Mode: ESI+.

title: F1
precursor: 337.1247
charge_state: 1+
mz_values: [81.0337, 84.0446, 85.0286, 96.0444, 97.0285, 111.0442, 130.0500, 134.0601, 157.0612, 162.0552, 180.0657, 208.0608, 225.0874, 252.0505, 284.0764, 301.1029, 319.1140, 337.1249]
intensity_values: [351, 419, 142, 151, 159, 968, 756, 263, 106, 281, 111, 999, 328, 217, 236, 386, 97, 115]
annotation: ["C5H5O+", "C4H6NO+", "C4H5O2+", "C5H6NO+", "C5H5O2+", "C6H7O2+", "C5H8NO3+", "C8H8NO+", "C6H9N2O3+", "C9H8NO2+", "C9H10NO3+", "C10H10NO4+", "C10H13N2O4+", "C11H10NO6+ loss of CH11NO3", "C12H14NO7+ loss of 2 H2O + NH3", "C12H17N2O7+ loss of 2 H2O", "C12H19N2O8+ loss of H2O", "C12H21N2O9+ (precursor)"]
Ion C12H21N2O9+, likely [M+H]+ of C12H20N2O9; structure open. Likely class: Carboxylic acids and derivatives. (p = 0.98). Observed at 2.5 min.

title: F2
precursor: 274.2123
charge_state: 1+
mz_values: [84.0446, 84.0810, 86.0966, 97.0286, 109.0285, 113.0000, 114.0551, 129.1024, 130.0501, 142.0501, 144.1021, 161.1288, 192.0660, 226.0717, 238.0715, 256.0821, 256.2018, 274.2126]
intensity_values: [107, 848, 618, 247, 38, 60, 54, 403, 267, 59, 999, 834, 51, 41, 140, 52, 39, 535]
annotation: ["C4H6NO+", "C5H10N+", "C5H12N+", "C5H5O2+", null, null, "C5H8NO2+", "C6H13N2O+", "C5H8NO3+", "C6H8NO3+", "C7H14NO2+", "C7H17N2O2+", null, null, null, null, null, "C13H28N3O3+ (precursor)"]
Ion C13H28N3O3+, likely [M+H]+ of C13H27N3O3; structure open. Likely class: Carboxylic acids and derivatives. (p = 1.00). Observed at 2.5 min.

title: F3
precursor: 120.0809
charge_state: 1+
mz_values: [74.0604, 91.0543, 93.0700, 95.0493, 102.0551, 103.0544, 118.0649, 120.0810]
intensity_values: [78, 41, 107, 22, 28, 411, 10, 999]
annotation: [null, "C7H7+ loss of CH3N", "C7H9+ loss of HCN", null, null, "C8H7+ loss of NH3", null, "C8H10N+ (precursor)"]
Ion formula C8H10N+; adduct and structure open. Possibly formed in the source. (p = 1.00). Observed at 2.5 min.

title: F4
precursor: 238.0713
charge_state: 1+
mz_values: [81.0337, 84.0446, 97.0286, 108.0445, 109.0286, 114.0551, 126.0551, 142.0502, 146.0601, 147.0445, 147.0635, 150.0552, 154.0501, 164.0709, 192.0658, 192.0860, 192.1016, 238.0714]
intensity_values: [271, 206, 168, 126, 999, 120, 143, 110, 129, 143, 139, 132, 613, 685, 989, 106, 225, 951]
annotation: ["C5H5O+", "C4H6NO+", "C5H5O2+", "C6H6NO+", "C6H5O2+", "C5H8NO2+", "C6H8NO2+", "C6H8NO3+ loss of C5H4O2", "C9H8NO+ loss of C2H4O4", "C9H7O2+ loss of C2H5NO3", null, "C8H8NO2+ loss of C3H4O3", "C7H8NO3+ loss of C4H4O2", "C9H10NO2+ loss of C2H2O3", "C10H10NO3+ loss of CH2O2", null, null, "C11H12NO5+ (precursor)"]
Ion C11H12NO5+, likely [M+H]+ of C11H11NO5; structure open. Likely class: Carboxylic acids and derivatives. (p = 0.80). Observed at 2.5 min.
Ranked candidates for C11H11NO5 [M+H]+: O=C(CN1C(=O)CCC1C(=O)O)c1ccco1 (0.38) | not listed (0.62)

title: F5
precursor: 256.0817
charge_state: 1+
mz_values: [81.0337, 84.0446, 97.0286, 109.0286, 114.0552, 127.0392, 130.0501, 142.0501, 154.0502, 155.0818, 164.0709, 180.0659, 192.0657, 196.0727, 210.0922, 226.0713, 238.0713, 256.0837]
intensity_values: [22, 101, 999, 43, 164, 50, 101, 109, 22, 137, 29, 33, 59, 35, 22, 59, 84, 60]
annotation: [null, "C4H6NO+", "C5H5O2+", "C6H5O2+", "C5H8NO2+", "C6H7O3+", "C5H8NO3+", "C6H8NO3+", null, null, null, null, "C10H10NO3+ loss of CH2O2 + H2O", null, null, "C10H12NO5+ loss of CH2O", "C11H12NO5+ loss of H2O", "C11H14NO6+ (precursor)"]
Ion formula C11H14NO6+; adduct and structure open. Likely class: Carboxylic acids and derivatives. (p = 0.99). Observed at 2.6 min.

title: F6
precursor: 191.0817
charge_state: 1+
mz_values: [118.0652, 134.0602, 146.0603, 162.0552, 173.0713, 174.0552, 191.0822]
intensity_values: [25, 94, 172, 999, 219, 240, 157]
annotation: [null, "C8H8NO+ loss of C2H3NO", "C9H8NO+ loss of CH3NO", "C9H8NO2+ loss of CH3N", "C10H9N2O+ loss of H2O", "C10H8NO2+ loss of NH3", "C10H11N2O2+ (precursor)"]
Ion C10H11N2O2+, likely [M+H]+ of C10H10N2O2; structure open. (p = 0.88). Observed at 2.6 min.

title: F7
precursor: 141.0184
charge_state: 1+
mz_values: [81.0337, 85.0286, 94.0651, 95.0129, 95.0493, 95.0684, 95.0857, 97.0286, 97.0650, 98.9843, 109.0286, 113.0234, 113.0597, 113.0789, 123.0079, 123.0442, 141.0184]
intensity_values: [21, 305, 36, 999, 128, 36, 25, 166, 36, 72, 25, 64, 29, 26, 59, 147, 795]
annotation: [null, "C4H5O2+ loss of C2O2", null, "C5H3O2+ loss of CH2O2", null, null, null, "C5H5O2+ loss of CO2", null, null, null, "C5H5O3+ loss of CO", null, null, null, null, "C6H5O4+ (precursor)"]
Ion formula C6H5O4+; adduct and structure open. (p = 1.00). Observed at 2.6 min.
Ranked candidates for C6H4O4 [M+H]+: 3,5-dihydroxycyclohexa-3,5-diene-1,2-dione, O=C1C=C(O)C=C(O)C1=O (0.18) | Plantarone, O=c1cc2oc(c1)OOC2 (0.04) | not listed (0.78)

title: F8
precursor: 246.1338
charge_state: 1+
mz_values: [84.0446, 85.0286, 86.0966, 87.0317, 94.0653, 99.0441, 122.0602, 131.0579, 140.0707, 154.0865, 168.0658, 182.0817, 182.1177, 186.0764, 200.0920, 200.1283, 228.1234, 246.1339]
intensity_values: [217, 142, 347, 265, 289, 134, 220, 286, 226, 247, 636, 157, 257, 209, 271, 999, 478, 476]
annotation: ["C4H6NO+", "C4H5O2+", "C5H12N+", null, "C6H8N+", "C5H7O2+", "C7H8NO+", null, "C7H10NO2+", "C8H12NO2+ loss of C3H8O3", "C8H10NO3+ loss of C3H10O2", "C9H12NO3+ loss of C2H8O2", "C10H16NO2+ loss of CH2O2 + H2O", "C8H12NO4+ loss of C3H8O", "C9H14NO4+ loss of C2H6O", "C10H18NO3+ loss of CH2O2", "C11H18NO4+ loss of H2O", "C11H20NO5+ (precursor)"]
Ion formula C11H20NO5+; adduct and structure open. Likely class: Carboxylic acids and derivatives. (p = 0.99). Observed at 2.6 min.

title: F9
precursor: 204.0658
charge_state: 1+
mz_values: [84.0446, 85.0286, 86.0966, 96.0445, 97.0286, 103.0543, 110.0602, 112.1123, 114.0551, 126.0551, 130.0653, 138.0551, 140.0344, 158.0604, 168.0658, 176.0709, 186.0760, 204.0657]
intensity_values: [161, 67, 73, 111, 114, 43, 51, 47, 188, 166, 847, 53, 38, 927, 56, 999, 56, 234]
annotation: ["C4H6NO+", "C4H5O2+", null, "C5H6NO+", "C5H5O2+", "C8H7+", null, null, null, null, "C9H8N+ loss of C2H2O3", "C7H8NO2+ loss of C4H2O", null, "C10H8NO+ loss of CH2O2", null, "C10H10NO2+ loss of CO", null, "C11H10NO3+ (precursor)"]
Ion formula C11H10NO3+; adduct and structure open. Likely class: Quinolines and derivatives. (p = 1.00). Observed at 2.6 min.

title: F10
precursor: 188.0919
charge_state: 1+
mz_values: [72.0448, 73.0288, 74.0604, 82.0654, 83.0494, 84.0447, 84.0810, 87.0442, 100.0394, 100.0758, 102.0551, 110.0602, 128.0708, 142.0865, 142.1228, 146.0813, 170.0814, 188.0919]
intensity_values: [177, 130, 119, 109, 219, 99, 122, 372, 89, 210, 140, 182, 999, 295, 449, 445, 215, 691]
annotation: ["C3H6NO+", "C3H5O2+", "C3H8NO+", "C5H8N+", "C5H7O+", "C4H6NO+", "C5H10N+", "C4H7O2+", "C4H6NO2+ loss of C4H8O2", "C5H10NO+ loss of C3H4O3", "C4H8NO2+ loss of C4H6O2", "C6H8NO+ loss of C2H6O3", "C6H10NO2+ loss of C2H4O2", "C7H12NO2+ loss of CH2O2", null, "C6H12NO3+ loss of C2H2O", "C8H12NO3+ loss of H2O", "C8H14NO4+ (precursor)"]
Ion formula C8H14NO4+; adduct and structure open. (p = 0.99). Observed at 2.6 min.

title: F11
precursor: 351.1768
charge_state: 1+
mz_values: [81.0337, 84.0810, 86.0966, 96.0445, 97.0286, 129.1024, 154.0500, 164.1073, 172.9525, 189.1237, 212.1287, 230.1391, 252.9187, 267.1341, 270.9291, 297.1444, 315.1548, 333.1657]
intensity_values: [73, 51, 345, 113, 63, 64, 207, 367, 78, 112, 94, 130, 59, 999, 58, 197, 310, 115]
annotation: ["C5H5O+", "C5H10N+", "C5H12N+", "C5H6NO+", "C5H5O2+", "C6H13N2O+", "C7H8NO3+", "C10H14NO+", null, "C8H17N2O3+", "C11H18NO3+", "C11H20NO4+", null, "C13H19N2O4+ loss of CH8O4", null, "C14H21N2O5+ loss of 3 H2O", "C14H23N2O6+ loss of 2 H2O", "C14H25N2O7+ loss of H2O"]
Ion C14H27N2O8+, likely [M+H]+ of C14H26N2O8; structure open. Likely class: Carboxylic acids and derivatives. (p = 0.98). Observed at 2.6 min.
Ranked candidates for C14H26N2O8 [M+H]+: CC(C)CC(NCC(=O)C(O)C(O)C(O)CO)C(=O)NCC(=O)O (in silico) (0.10) | CC(C)CC(NC(C=O)C(O)C(O)C(O)CO)C(=O)NCC(=O)O (in silico) (0.03) | not listed (0.87)

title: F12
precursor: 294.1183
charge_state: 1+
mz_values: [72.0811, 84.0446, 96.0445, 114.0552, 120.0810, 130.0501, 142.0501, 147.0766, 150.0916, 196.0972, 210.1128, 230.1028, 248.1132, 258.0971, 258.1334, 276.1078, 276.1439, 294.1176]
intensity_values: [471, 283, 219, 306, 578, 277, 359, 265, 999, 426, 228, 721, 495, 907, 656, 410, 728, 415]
annotation: ["C4H10N+", "C4H6NO+", "C5H6NO+", "C5H8NO2+", "C8H10N+", "C5H8NO3+", "C6H8NO3+", null, "C9H12NO+", "C10H14NO3+ loss of CH6O5", null, "C10H16NO5+ loss of CH2O2 + H2O", "C10H18NO6+ loss of CH2O2", "C11H16NO6+ loss of 2 H2O", null, "C11H18NO7+ loss of H2O", null, "C11H20NO8+ (precursor)"]
Ion C11H20NO8+, likely [M+H]+ of C11H19NO8; structure open. Likely class: Carboxylic acids and derivatives. (p = 0.91). Observed at 2.6 min.
Ranked candidates for C11H19NO8 [M+H]+: CC(C)C(NC(=O)C1OC(O)C(O)C(O)C1O)C(=O)O (in silico) (0.17) | CC(C)C(NC(=O)C(O)C(O)C(O)C(O)C=O)C(=O)O (in silico) (0.03) | not listed (0.80)

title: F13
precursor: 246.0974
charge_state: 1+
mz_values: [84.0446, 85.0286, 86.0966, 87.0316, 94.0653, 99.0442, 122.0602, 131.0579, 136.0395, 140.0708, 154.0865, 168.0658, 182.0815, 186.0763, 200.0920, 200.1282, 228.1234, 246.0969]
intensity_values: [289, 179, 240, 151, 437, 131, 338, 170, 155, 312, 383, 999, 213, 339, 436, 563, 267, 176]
annotation: ["C4H6NO+", "C4H5O2+", "C5H12N+", null, "C6H8N+", "C5H7O2+", "C7H8NO+", null, "C7H6NO2+", "C7H10NO2+", "C8H12NO2+ loss of C2H4O4", "C8H10NO3+ loss of C2H6O3", "C9H12NO3+ loss of CH2O2 + H2O", "C8H12NO4+ loss of C2H4O2", "C9H14NO4+ loss of CH2O2", null, null, "C10H16NO6+ (precursor)"]
Ion C10H16NO6+, likely [M+H]+ of C10H15NO6; structure open. Likely class: Carboxylic acids and derivatives. (p = 0.95). Observed at 2.7 min.
Ranked candidates for C10H15NO6 [M+H]+: O=C(O)CCC(C(=O)O)N1CCCC1C(=O)O (0.25) | 2-(4-oxopentanoylamino)pentanedioic acid, CC(=O)CCC(=O)NC(CCC(=O)O)C(=O)O (0.04) | not listed (0.71)

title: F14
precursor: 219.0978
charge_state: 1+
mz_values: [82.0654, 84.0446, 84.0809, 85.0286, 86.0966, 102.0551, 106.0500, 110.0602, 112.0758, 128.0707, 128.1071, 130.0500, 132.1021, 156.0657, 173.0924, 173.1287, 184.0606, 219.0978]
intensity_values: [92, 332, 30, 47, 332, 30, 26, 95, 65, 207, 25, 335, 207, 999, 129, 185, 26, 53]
annotation: ["C5H8N+", "C4H6NO+", null, "C4H5O2+", "C5H12N+", null, null, "C6H8NO+", "C6H10NO+", "C6H10NO2+ loss of C2H5NO3", null, "C5H8NO3+ loss of C3H7NO2", "C6H14NO2+ loss of C2HNO3", "C7H10NO3+ loss of CH5NO2", "C7H13N2O3+ loss of CH2O2", null, null, "C8H15N2O5+ (precursor)"]
Ion C8H15N2O5+, likely [M+H]+ of C8H14N2O5; structure open. Likely class: Carboxylic acids and derivatives. (p = 0.98). Observed at 2.7 min.

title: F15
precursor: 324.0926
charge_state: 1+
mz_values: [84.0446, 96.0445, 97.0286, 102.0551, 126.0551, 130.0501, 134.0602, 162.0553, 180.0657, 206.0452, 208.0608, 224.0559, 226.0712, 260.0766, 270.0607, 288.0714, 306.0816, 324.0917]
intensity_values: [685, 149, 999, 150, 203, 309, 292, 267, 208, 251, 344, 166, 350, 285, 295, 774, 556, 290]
annotation: ["C4H6NO+", null, "C5H5O2+", "C4H8NO2+", "C6H8NO2+", "C5H8NO3+", null, null, "C9H10NO3+", "C10H8NO4+", "C10H10NO4+", "C10H10NO5+", "C10H12NO5+ loss of CH6O5", "C10H14NO7+ loss of CH2O2 + H2O", "C11H12NO7+ loss of 3 H2O", "C11H14NO8+ loss of 2 H2O", "C11H16NO9+ loss of H2O", "C11H18NO10+ (precursor)"]
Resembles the [M+H]+ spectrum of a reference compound (O=CC(NC(CCC(=O)O)C(=O)O)C(O)C(O)C(O)CO, m/z 310.1133); the precursor differs by +O -H2. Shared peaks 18, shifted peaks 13. Ion C11H18NO10+, neutral C11H17NO10. The scaffold is a hypothesis. Observed at 2.7 min.

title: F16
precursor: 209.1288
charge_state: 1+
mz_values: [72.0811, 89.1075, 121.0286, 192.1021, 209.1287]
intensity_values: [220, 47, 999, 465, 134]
annotation: ["C4H10N+", "C4H13N2+", "C7H5O2+ loss of C4H12N2", "C11H14NO2+ loss of NH3", "C11H17N2O2+ (precursor)"]
Ion formula C11H17N2O2+; adduct and structure open. Likely class: Benzene and substituted derivatives. (p = 1.00). Observed at 2.7 min.

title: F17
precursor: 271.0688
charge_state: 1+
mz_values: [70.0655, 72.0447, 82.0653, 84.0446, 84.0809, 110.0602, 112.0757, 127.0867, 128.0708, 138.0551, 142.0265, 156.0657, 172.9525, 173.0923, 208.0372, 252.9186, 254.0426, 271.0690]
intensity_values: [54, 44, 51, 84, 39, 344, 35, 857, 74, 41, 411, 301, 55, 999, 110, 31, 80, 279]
annotation: [null, null, "C5H8N+", "C4H6NO+", null, "C6H8NO+", null, "C6H11N2O+", "C6H10NO2+", null, null, null, null, "C7H13N2O3+ loss of H3PO4", null, null, "C7H13NO7P+ loss of NH3", "C7H16N2O7P+ (precursor)"]
Level 3: related to the [M+H]+ ion of a known compound, O=C(O)CCC(NCCOP(=O)(O)O)C(=O)O, with +HN -O (-0.9840 Da). (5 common, 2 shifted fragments) So [M+H]+ of C7H15N2O7P. The formula is firmer than the structure. Observed at 2.7 min.

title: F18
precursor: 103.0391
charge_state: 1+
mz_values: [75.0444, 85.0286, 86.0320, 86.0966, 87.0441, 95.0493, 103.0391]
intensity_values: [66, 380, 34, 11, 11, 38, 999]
annotation: ["C3H7O2+ loss of CO", "C4H5O2+ loss of H2O", null, null, null, null, "C4H7O3+ (precursor)"]
Ion C4H7O3+, likely [M+H]+ of C4H6O3; structure open. (p = 0.95). Observed at 2.7 min.
Ranked candidates for C4H6O3 [M+H]+: Acetoacetic acid, CC(=O)CC(=O)O (0.19) | 3-hydroxyoxolan-2-one, O=C1OCCC1O (0.07) | O=C1CC(O)CO1 (0.05) | 2-Oxobutyric acid, CCC(=O)C(=O)O (0.04) | not listed (0.65)

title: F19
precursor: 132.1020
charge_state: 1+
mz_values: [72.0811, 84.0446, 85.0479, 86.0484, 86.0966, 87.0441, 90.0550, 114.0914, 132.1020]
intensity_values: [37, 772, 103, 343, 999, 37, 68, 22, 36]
annotation: [null, "C4H6NO+ loss of C2H8O", null, null, "C5H12N+ loss of CH2O2", null, "C3H8NO2+ loss of C3H6", null, "C6H14NO2+ (precursor)"]
Ion C6H14NO2+, likely [M+H]+ of C6H13NO2; structure open. Likely class: Carboxylic acids and derivatives. (p = 1.00). Observed at 2.8 min.
Ranked candidates for C6H13NO2 [M+H]+: Leucine, CC(C)CC(N)C(=O)O (0.30) | not listed (0.70)

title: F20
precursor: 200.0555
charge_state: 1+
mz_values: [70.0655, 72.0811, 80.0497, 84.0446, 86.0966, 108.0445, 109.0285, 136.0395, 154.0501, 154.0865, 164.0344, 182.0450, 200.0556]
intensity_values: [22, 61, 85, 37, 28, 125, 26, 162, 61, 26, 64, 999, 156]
annotation: [null, null, "C5H6N+", "C4H6NO+", null, "C6H6NO+ loss of C2H4O4", "C6H5O2+ loss of C2H5NO3", "C7H6NO2+ loss of CH2O2 + H2O", "C7H8NO3+ loss of CH2O2", null, "C8H6NO3+ loss of 2 H2O", "C8H8NO4+ loss of H2O", "C8H10NO5+ (precursor)"]
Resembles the [M+H]+ spectrum of 2,3,4-Trihydroxybenzoic acid (O=C(O)c1ccc(O)c(O)c1O, m/z 171.0288); the precursor differs by +CH3N. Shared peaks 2, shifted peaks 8. Likely C8H9NO5, observed as [M+H]+. The link is tentative. Observed at 2.8 min.

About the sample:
Organism or sample type: Solanum lycopersicum
Instrument: Q Exactive
Study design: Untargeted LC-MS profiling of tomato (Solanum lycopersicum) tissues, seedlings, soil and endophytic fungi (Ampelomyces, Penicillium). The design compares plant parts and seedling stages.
Material: Endocarp
Extract: methanol-water (1:1)
Method: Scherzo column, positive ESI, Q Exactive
Project: Tomato Endophyte Positive Mode
